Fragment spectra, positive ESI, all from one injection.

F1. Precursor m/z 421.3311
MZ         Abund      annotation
81.070     26         C6H9+
93.070     35         C7H9+
95.085     37         C7H11+
105.070    26         C8H9+
107.085    38         C8H11+
109.101    25         C8H13+
119.086    36         C9H11+
121.101    45         C9H13+
129.091    27         C7H13O2+
133.101    27
135.116    33         C10H15+
145.101    28         C11H13+
147.117    24         C11H15+
161.133    35         C12H17+
227.201    54
253.195    22
361.164    31
385.310    100        C26H41O2+ loss of 2 H2O
Annotation: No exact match. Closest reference: cholic acid, CC(CCC(=O)O)C1CCC2C3C(O)CC4CC(O)CCC4(C)C3CC(O)C12C ([M+H-H2O]+ 391.2843), shifted by +30.0470 (+C2H6). Ion formula C26H45O4+. The link is tentative. RT = 4.8 min

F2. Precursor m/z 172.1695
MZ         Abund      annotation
57.070     10         C4H9+
60.045     41         C2H6NO+
71.086     9          C5H11+
86.097     2          C5H12N+ loss of C5H10O
99.003     1
114.091    2
121.005    1
122.019    8
126.091    2
130.010    3
130.159    1
131.118    1
132.004    3
139.018    1
150.014    11
154.086    1
154.123    2
172.170    100        precursor
Annotation: Likely formula C10H21NO ([M+H]+, ion C10H22NO+). RT = 4.8 min.
Possible structures for C10H21NO [M+H]+ (probability): N-octan-3-ylacetamide, CCCCCC(CC)NC(C)=O (0.10); other (0.90)

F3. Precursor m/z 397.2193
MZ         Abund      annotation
67.055     4          C5H7+
71.049     6          C4H7O+
79.054     4          C6H7+
81.070     8          C6H9+
85.065     19         C5H9O+
93.070     7          C7H9+
95.085     17         C7H11+
107.085    8          C8H11+
109.101    9          C8H13+
121.101    12         C9H13+
135.117    10         C10H15+
177.164    6          C13H21+
195.174    6          C13H23O+
277.177    21         C15H26NaO3+
336.149    6
337.161    9
337.198    43         C17H30NaO5+ loss of C2H4O2
397.221    100        precursor
Annotation: Likely formula C19H34O7 ([M+Na]+, ion C19H34NaO7+). RT = 5.0 min

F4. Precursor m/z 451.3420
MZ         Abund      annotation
81.070     46         C6H9+
85.065     49         C5H9O+
93.070     26         C7H9+
95.086     37         C7H11+
107.086    33         C8H11+
109.101    63         C8H13+
119.085    28         C9H11+
125.096    41         C8H13O+
133.101    29
145.101    30         C11H13+
147.117    29         C11H15+
213.164    40         C16H21+
251.179    34
253.196    33
379.300    92         C27H39O+ loss of H8O4
397.310    100        C27H41O2+ loss of 3 H2O
415.321    68         C27H43O3+ loss of 2 H2O
433.331    96         C27H45O4+ loss of H2O
Annotation: Likely formula C27H46O5 ([M+H]+, ion C27H47O5+). Likely class: Steroids and steroid derivatives. RT = 4.6 min

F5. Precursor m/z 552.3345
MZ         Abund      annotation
81.070     47         C6H9+
89.060     46
93.070     35         C7H9+
95.085     54         C7H11+
107.086    43         C8H11+
121.101    35         C9H13+
133.101    33
145.101    36         C11H13+
147.117    44         C11H15+
159.117    39         C12H15+
161.133    45         C12H17+
175.148    28         C13H19+
201.164    48         C15H21+
215.179    31         C16H23+
255.211    32         C19H27+
395.294    68         C27H39O2+
516.314    100        C30H46NO4S+ loss of 2 H2O
534.324    77         C30H48NO5S+ loss of H2O
Annotation: Composition C30H50NO6S+; not identified further. Likely class: Steroids and steroid derivatives. RT = 5.1 min

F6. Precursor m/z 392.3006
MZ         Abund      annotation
57.070     7          C4H9+
79.054     8          C6H7+
81.070     10         C6H9+
93.070     43         C7H9+
95.085     13         C7H11+
107.085    29         C8H11+
121.101    10         C9H13+
135.117    100        C10H15+
136.120    9
149.023    40
230.247    8          C14H32NO+
254.248    37         C16H32NO+
295.250    8
296.257    12         C18H34NO2+ loss of C2H8O4
356.280    83         C20H38NO4+ loss of 2 H2O
357.283    9
374.290    60         C20H40NO5+ loss of H2O
392.301    16         precursor
Annotation: Likely formula C20H41NO6 ([M+H]+, ion C20H42NO6+). RT = 5.1 min

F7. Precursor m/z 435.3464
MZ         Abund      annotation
81.070     36         C6H9+
95.085     27         C7H11+
101.060    28         C5H9O2+
107.085    36         C8H11+
109.101    42         C8H13+
121.101    24         C9H13+
133.101    20
135.117    24         C10H15+
145.101    29         C11H13+
147.117    24         C11H15+
159.117    36         C12H15+
161.133    26         C12H17+
201.164    19         C15H21+
213.164    27         C16H21+
255.210    34
363.305    21         C27H39+ loss of H8O4
381.316    100        C27H41O+ loss of 3 H2O
399.326    64         C27H43O2+ loss of 2 H2O
Annotation: Composition C27H47O4+; not identified further. Likely class: Steroids and steroid derivatives. RT = 5.0 min

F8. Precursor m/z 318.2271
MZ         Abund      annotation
55.055     24         C4H7+
60.081     25         C3H10N+
67.055     34         C5H7+
69.070     28         C5H9+
79.054     24         C6H7+
81.070     84         C6H9+
83.086     19         C6H11+
85.029     100        C4H5O2+
93.070     35         C7H9+
95.086     85         C7H11+
107.085    32         C8H11+
109.101    31         C8H13+
119.086    32         C9H11+
121.101    28         C9H13+
135.117    34         C10H15+
137.132    72         C10H17+
161.132    53         C12H17+
179.143    23
Annotation: Lipid: CAR 9:0;O (C16H31NO5, [M+H]+). RT = 4.5 min

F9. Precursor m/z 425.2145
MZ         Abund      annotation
59.050     10         C3H7O+
79.054     8          C6H7+
81.070     16         C6H9+
89.060     9          C4H9O2+
91.054     14         C7H7+
93.070     17         C7H9+
95.085     13         C7H11+
107.085    12         C8H11+
119.086    25         C9H11+
121.101    11         C9H13+
159.117    8          C12H15+
305.170    24
353.248    34
354.250    12
365.195    52         C20H29O6+ loss of H5NaO2
371.258    32
372.262    15
425.215    100        precursor
Annotation: Likely formula C20H34O8 ([M+Na]+, ion C20H34NaO8+). RT = 4.8 min

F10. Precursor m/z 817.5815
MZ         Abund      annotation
107.086    2
145.101    3
147.117    3
159.117    4          C12H15+
199.148    3
209.133    2
213.164    6          C16H21+
227.143    3
227.180    2
241.194    3
245.154    5          C16H21O2+
247.169    2
319.242    5          C24H31+
337.252    6          C24H33O+
355.263    100        C24H35O2+
356.267    11
373.274    43         C24H37O3+
374.277    4
Annotation: Composition C48H81O10+; not identified further. Likely class: Steroids and steroid derivatives. RT = 4.9 min.
Possible structures for C24H40O5 [2M+H]+ (probability): Muricholic acid, CC(CCC(=O)O)C1CCC2C3C(O)C(O)C4CC(O)CCC4(C)C3CCC12C (0.30); other (0.70)

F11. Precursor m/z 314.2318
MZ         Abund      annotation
60.081     6          C3H10N+
69.070     4
73.029     4
85.028     100        C4H5O2+
144.102    3
153.127    8          C10H17O+
157.050    7
171.138    3
255.159    19         C14H23O4+ loss of C3H9N
314.232    38         precursor
Annotation: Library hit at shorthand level: CAR 10:1 | C17H32NO4 | [M]+. (acylcarnitine). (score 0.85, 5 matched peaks). RT = 4.5 min

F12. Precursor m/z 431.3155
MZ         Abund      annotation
67.055     13         C5H7+
81.070     24         C6H9+
89.060     80
93.070     14         C7H9+
95.085     26         C7H11+
107.086    19         C8H11+
109.101    27         C8H13+
131.086    16         C10H11+
133.086    57
145.101    15         C11H13+
155.086    20         C12H11+
173.095    16         C12H13O+
209.133    16         C16H17+
267.175    34
395.295    67         C27H39O2+ loss of 2 H2O
403.147    52
413.305    100        C27H41O3+ loss of H2O
414.308    14
Annotation: Composition C27H43O4+; not identified further. RT = 5.0 min

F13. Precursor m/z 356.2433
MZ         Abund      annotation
60.081     22         C3H10N+
67.055     25         C5H7+
69.070     9          C5H9+
79.054     21         C6H7+
81.070     13         C6H9+
83.049     7          C5H7O+
85.028     31         C4H5O2+
93.070     24         C7H9+
95.086     10         C7H11+
107.086    21         C8H11+
119.085    7          C9H11+
135.117    50         C10H15+
153.127    86         C10H17O+
159.117    8          C12H15+
177.127    7          C12H17O+
232.118    8          C10H18NO5+
297.169    7          C16H25O5+ loss of C3H9N
356.243    100        precursor
Annotation: Composition C19H34NO5+; not identified further. RT = 4.5 min

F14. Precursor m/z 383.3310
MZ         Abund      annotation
69.070     45         C5H9+
81.070     77         C6H9+
85.028     32
85.065     43         C5H9O+
93.070     38         C7H9+
95.086     49         C7H11+
99.080     45         C6H11O+
105.070    28         C8H9+
109.101    35         C8H13+
121.101    41         C9H13+
145.101    42         C11H13+
147.117    37         C11H15+
159.117    66         C12H15+
161.133    30         C12H17+
187.148    28         C14H19+
213.164    46         C16H21+
255.211    100        C19H27+
383.331    84         precursor
Annotation: Composition C27H43O+; not identified further. Likely class: Steroids and steroid derivatives. RT = 4.6 min

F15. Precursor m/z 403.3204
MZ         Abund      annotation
81.070     28         C6H9+
95.086     50         C7H11+
107.086    43         C8H11+
109.101    33         C8H13+
119.086    29         C9H11+
121.101    36         C9H13+
129.091    51         C7H13O2+
133.101    35
135.117    40         C10H15+
145.101    55         C11H13+
147.117    43         C11H15+
159.117    46         C12H15+
161.133    34         C12H17+
213.164    28         C16H21+
253.195    35
349.289    27         C26H37+ loss of 3 H2O
367.300    32         C26H39O+ loss of 2 H2O
385.310    100        C26H41O2+ loss of H2O
Annotation: Composition C26H43O3+; not identified further. Likely class: Steroids and steroid derivatives. RT = 4.8 min

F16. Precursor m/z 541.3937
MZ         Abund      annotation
57.034     10         C3H5O+
59.050     100        C3H7O+
81.070     3
89.060     4
99.080     2          C6H11O+
115.075    6          C6H11O2+
117.091    31         C6H13O2+
133.086    3
142.939    19
165.091    4
175.133    9          C9H19O3+
225.185    14
233.175    2          C12H25O4+
243.196    3
447.347    2
Annotation: Level 3: C27H56O10 | [M+H]+ | PPG (9) or isomer | CC(O)COC(C)COC(C)COC(C)COC(C)COC(C)COC(C)COC(C)COC(C)CO. (Organooxygen compounds). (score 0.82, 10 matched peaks). RT = 4.9 min

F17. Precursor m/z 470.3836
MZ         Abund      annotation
71.049     11         C4H7O+
81.070     12         C6H9+
95.086     11         C7H11+
107.085    12         C8H11+
109.101    21         C8H13+
119.085    12         C9H11+
127.112    28         C8H15O+
145.101    10         C11H13+
147.117    13         C11H15+
159.117    11         C12H15+
213.164    10         C16H21+
253.195    12         C19H25+
363.304    23
381.315    100        C27H41O+ loss of H11NO4
382.319    13
399.327    56         C27H43O2+ loss of H9NO3
409.221    10
417.338    14         C27H45O3+ loss of 2 H2O + NH3
Annotation: Likely formula C27H48O5 ([M+NH4]+, ion C27H52NO5+). Likely class: Steroids and steroid derivatives. RT = 4.9 min.
Possible structures for C27H48O5 [M+NH4]+ (probability): 5beta-Bufol, CC(CCCC(C)(O)CO)C1CCC2C3C(O)CC4CC(O)CCC4(C)C3CC(O)C12C (0.14); 5b-Cholestane-3a,7a,12a,24,25-pentol, CC(CCC(O)C(C)(C)O)C1CCC2C3C(O)CC4CC(O)CCC4(C)C3CC(O)C12C (0.08); 5b-Cholestane-3a,7a,12a,23R,25-pentol, CC(CC(O)CC(C)(C)O)C1CCC2C3C(O)CC4CC(O)CCC4(C)C3CC(O)C12C (0.05); 5beta-cholestane-3alpha,7alpha,12alpha,24,26-pentol, CC(CO)C(O)CCC(C)C1CCC2C3C(O)CC4CC(O)CCC4(C)C3CC(O)C12C (0.04); other (0.69)

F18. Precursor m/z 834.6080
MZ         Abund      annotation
159.117    3
213.164    4          C16H21+
227.144    2
227.179    2
245.154    4
319.241    4          C24H31+
337.252    6          C24H33O+
355.263    100        C24H35O2+
356.267    10
373.274    59         C24H37O3+
374.277    6
391.284    3
426.322    11         C24H44NO5+
Annotation: Composition C48H84NO10+; not identified further. RT = 4.9 min

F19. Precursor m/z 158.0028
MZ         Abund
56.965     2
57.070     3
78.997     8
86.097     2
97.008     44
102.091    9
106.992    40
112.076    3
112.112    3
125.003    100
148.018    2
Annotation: Not annotated. RT = 4.6 min

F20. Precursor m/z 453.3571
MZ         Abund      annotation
81.070     26         C6H9+
95.086     21         C7H11+
107.085    27         C8H11+
109.101    41         C8H13+
119.085    21         C9H11+
127.112    41         C8H15O+
133.101    51
145.101    27         C11H13+
147.117    22         C11H15+
159.117    21         C12H15+
173.132    24         C13H17+
241.178    29
253.195    25
333.167    37
363.305    30         C27H39+ loss of H10O5
381.315    100        C27H41O+ loss of H8O4
393.187    54
399.326    42         C27H43O2+ loss of 3 H2O
Annotation: Composition C27H49O5+; not identified further. Likely class: Steroids and steroid derivatives. RT = 4.9 min

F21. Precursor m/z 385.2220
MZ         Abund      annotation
81.070     15         C6H9+
85.028     28         C4H5O2+
85.065     10
91.054     17         C7H7+
93.070     13         C7H9+
95.085     10         C7H11+
105.070    35         C8H9+
107.085    12         C8H11+
119.085    26         C9H11+
121.101    9          C9H13+
131.085    22         C10H11+
135.117    7          C10H15+
145.101    35         C11H13+
147.117    100        C11H15+
159.117    9          C12H15+
163.148    10         C12H19+
187.148    40         C14H19+
205.159    13         C14H21O+
Annotation: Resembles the [M+H-H2O]+ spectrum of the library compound (CC(=O)CCC1=C(C)C(OC2OC(CO)C(O)C(O)C2O)C(O)CC1(C)C, m/z 371.2064); the precursor differs by +CH2. Ion formula C20H33O7+. Treat the relationship as a lead only. RT = 5.1 min

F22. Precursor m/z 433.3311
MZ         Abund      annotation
81.070     33         C6H9+
89.060     53
93.070     31         C7H9+
105.070    37         C8H9+
107.085    40         C8H11+
119.086    100        C9H11+
131.085    32         C10H11+
133.101    51
135.117    41         C10H15+
159.117    70         C12H15+
175.112    43         C12H15O+
177.127    69         C12H17O+
235.132    37         C14H19O3+
237.148    42         C14H21O3+
253.195    41
297.169    56
397.310    46         C27H41O2+ loss of 2 H2O
415.321    54         C27H43O3+ loss of H2O
Annotation: Composition C27H45O4+; not identified further. Likely class: Steroids and steroid derivatives. RT = 4.5 min

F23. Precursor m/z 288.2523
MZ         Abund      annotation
56.965     7
57.070     3
70.065     5          C4H8N+
81.070     5          C6H9+
87.044     96         C4H7O2+
88.076     12         C4H10NO+
90.977     24
95.085     6          C7H11+
102.091    9          C5H12NO+
202.216    7          C12H28NO+ loss of C4H6O2
220.935    6
228.145    6
228.232    65         C14H30NO+ loss of C2H4O2
229.235    5
237.151    5
246.156    8
255.161    6
288.253    100        precursor
Annotation: Likely formula C16H33NO3 ([M+H]+, ion C16H34NO3+). RT = 5.0 min.
Possible structures for C16H33NO3 [M+H]+ (probability): CCCCCCCCCCN(CCO)CCOC(C)=O (in silico) (0.20); other (0.80)

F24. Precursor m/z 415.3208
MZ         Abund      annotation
81.070     38         C6H9+
89.060     100
95.086     40         C7H11+
107.086    19         C8H11+
109.101    47         C8H13+
119.086    17         C9H11+
121.101    15         C9H13+
133.086    48
137.133    24         C10H17+
143.107    25         C8H15O2+
145.101    16         C11H13+
159.117    16         C12H15+
184.115    18
230.121    98
253.195    15         C19H25+
379.301    28
397.310    35         C27H41O2+ loss of H2O
415.321    35         precursor
Annotation: Composition C27H43O3+; not identified further. RT = 4.7 min

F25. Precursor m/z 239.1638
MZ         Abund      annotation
79.054     7          C6H7+
81.070     12         C6H9+
84.960     7
89.060     100
93.070     11         C7H9+
95.049     6          C6H7O+
95.086     18         C7H11+
105.070    9          C8H9+
107.086    8          C8H11+
109.101    6          C8H13+
119.086    8          C9H11+
121.101    15         C9H13+
133.086    36
150.128    14
161.133    10         C12H17+ loss of C2H6O3
179.143    14         C12H19O+ loss of C2H4O2
198.001    6
210.149    10
Annotation: Likely formula C14H22O3 ([M+H]+, ion C14H23O3+). RT = 5.0 min

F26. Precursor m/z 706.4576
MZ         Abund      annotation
71.086     3
87.044     5          C4H7O2+
89.060     23         C4H9O2+
99.080     2
133.086    13
143.107    100        C8H15O2+
144.110    3
177.112    4
202.216    3
Annotation: Likely formula C32H64O15 ([M+NH4]+, ion C32H68NO15+). RT = 4.6 min.
Possible structures for C32H64O15 [M+NH4]+ (probability): CCCCCC(=O)OCCOCCOCCOCCOCCOCCOCCOCCOCCOCCOCCOCCOCCO (in silico) (0.18); other (0.82)

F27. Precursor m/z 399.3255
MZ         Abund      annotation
81.070     16         C6H9+
95.085     18         C7H11+
107.085    18         C8H11+
109.101    40         C8H13+
119.086    14         C9H11+
127.112    47         C8H15O+
145.101    28         C11H13+
159.117    25         C12H15+
185.132    16         C14H17+
199.148    15         C15H19+
201.164    16         C15H21+
213.164    23         C16H21+
227.179    18         C17H23+
253.195    22         C19H25+
295.241    16         C22H31+
363.305    29         C27H39+ loss of 2 H2O
381.315    100        C27H41O+ loss of H2O
399.325    27         precursor
Annotation: Composition C27H43O2+; not identified further. Likely class: Steroids and steroid derivatives. RT = 4.9 min

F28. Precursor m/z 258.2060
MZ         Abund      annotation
69.070     13         C5H9+
70.065     6          C4H8N+
83.086     7          C6H11+
93.070     10         C7H9+
98.060     10         C5H8NO+
99.044     6          C5H7O2+
100.076    5          C5H10NO+
116.071    48         C5H10NO2+
117.055    9          C5H9O3+
118.086    5          C5H12NO2+
142.159    43         C9H20N+
180.174    5          C12H22N+ loss of C2H6O3
198.185    41         C12H24NO+ loss of C2H4O2
212.201    5          C13H26NO+ loss of CH2O2
230.212    5          C13H28NO2+ loss of CO
234.952    12
240.196    11         C14H26NO2+ loss of H2O
258.206    100        precursor
Annotation: Composition C14H28NO3+; not identified further. RT = 4.6 min

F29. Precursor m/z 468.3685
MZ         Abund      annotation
81.070     31         C6H9+
95.085     21         C7H11+
107.086    13         C8H11+
109.101    58         C8H13+
121.101    13         C9H13+
145.101    20         C11H13+
147.117    15         C11H15+
171.117    19         C13H15+
213.164    24         C16H21+
251.179    15         C19H23+
253.195    20         C19H25+
297.221    25
361.289    18
379.300    92         C27H39O+ loss of H11NO4
397.310    100        C27H41O2+ loss of H9NO3
398.314    15
415.321    60         C27H43O3+ loss of 2 H2O + NH3
433.331    13         C27H45O4+ loss of H2O + NH3
Annotation: Likely formula C27H46O5 ([M+NH4]+, ion C27H50NO5+). Likely class: Steroids and steroid derivatives. RT = 4.7 min

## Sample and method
Sample origin: Homo sapiens
Mass spectrometer: Q Exactive
Study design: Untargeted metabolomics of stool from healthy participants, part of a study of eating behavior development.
Method: C18 RP-UHPLC, Q Exactive, positive mode
Extract: ethanol-water (9:1)
Clinical group: healthy
Material: stool
Project: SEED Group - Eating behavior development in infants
Tags: Metabolomics
Repository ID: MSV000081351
